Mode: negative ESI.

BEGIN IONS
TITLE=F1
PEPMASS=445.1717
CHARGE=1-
57.034 2
59.014 38 C2H3O2-
61.988 2
71.014 5 C3H3O2-
73.029 10 C3H5O2-
83.014 3
101.024 7 C4H5O3-
103.004 100 C3H3O4-
104.007 2
113.025 4
165.129 7 C11H17O-
207.139 7
209.118 11 C12H17O3-
225.149 2
251.129 4
269.139 69
270.142 5
283.119 3
283.155 11 C15H23O5- (C5H6O6 lost)
311.152 5 C16H23O6- (C4H6O5 lost)
341.159 4
445.167 15
END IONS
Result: Likely formula C20H30O11 ([M-H]-, ion C20H29O11-). CE 27.5.

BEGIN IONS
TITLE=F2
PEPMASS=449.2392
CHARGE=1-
59.014 100 C2H3O2-
61.988 49
71.014 11 C3H3O2-
73.030 2
83.014 1
85.030 3
89.024 4 C3H5O3-
101.024 6 C4H5O3-
113.024 5 C5H5O3-
119.035 1
125.025 7 C6H5O3-
151.004 1
155.108 3
161.045 10 C6H9O5-
167.035 3
227.165 6 C13H23O3-
259.061 5
269.045 5
287.057 3
389.218 14
407.217 4
449.238 3 C21H37O10- (precursor)
END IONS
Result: Composition C21H37O10-; not identified further. CE 27.5.

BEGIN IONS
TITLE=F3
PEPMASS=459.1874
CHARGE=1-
57.034 100 C3H5O-
59.014 51 C2H3O2-
71.014 17 C3H3O2-
73.029 5 C3H5O2-
83.014 4 C4H3O2-
85.030 7 C4H5O2-
87.009 4
89.024 4 C3H5O3-
99.009 3
99.045 75 C5H7O2-
101.024 26 C4H5O3-
113.025 6 C5H5O3-
125.024 15 C6H5O3-
137.061 3
151.076 3
153.092 45 C9H13O2-
161.046 5 C6H9O5-
193.050 3
225.113 3
315.145 19 C15H23O7- (C6H8O4 lost)
357.155 8
397.186 3
END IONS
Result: Likely formula C21H32O11 ([M-H]-, ion C21H31O11-). CE 27.5.

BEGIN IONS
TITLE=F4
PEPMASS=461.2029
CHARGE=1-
55.019 2
57.034 92 C3H5O-
59.014 100 C2H3O2-
71.014 23 C3H3O2-
73.029 11 C3H5O2-
81.035 2
83.014 6 C4H3O2-
85.030 13 C4H5O2-
89.025 3
99.009 2
99.045 84 C5H7O2-
101.024 57 C4H5O3-
113.025 11 C5H5O3-
125.024 40 C6H5O3-
143.035 6 C6H7O4-
159.029 2
161.045 12 C6H9O5-
299.150 8 C15H23O6- (C6H10O5 lost)
317.160 56
359.170 21
399.201 4
461.198 22
END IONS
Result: Composition C21H33O11-; not identified further. CE 27.5.

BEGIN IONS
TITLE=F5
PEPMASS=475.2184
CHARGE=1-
57.034 1
59.014 44 C2H3O2-
69.988 1
71.014 5 C3H3O2-
73.029 3 C3H5O2-
85.030 4 C4H5O2-
87.009 2 C3H3O3-
87.045 1
101.024 3 C4H5O3-
113.024 2 C5H5O3-
139.113 22 C9H15O-
140.116 1
159.066 1
161.046 3 C6H9O5-
163.113 1
181.123 7 C11H17O2-
183.103 27 C10H15O3-
184.106 1
225.113 4 C12H17O4-
243.124 2 C12H19O5-
457.208 5
475.218 100 C22H35O11- (precursor)
END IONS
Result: Likely formula C22H36O11 ([M-H]-, ion C22H35O11-). CE 27.5.

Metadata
Source given for the study: Sedum alfredii
Mass spectrometer: Q Exactive
Dataset: Reference metabolome of Sedum alfredii, several tissues, redundant spectra removed
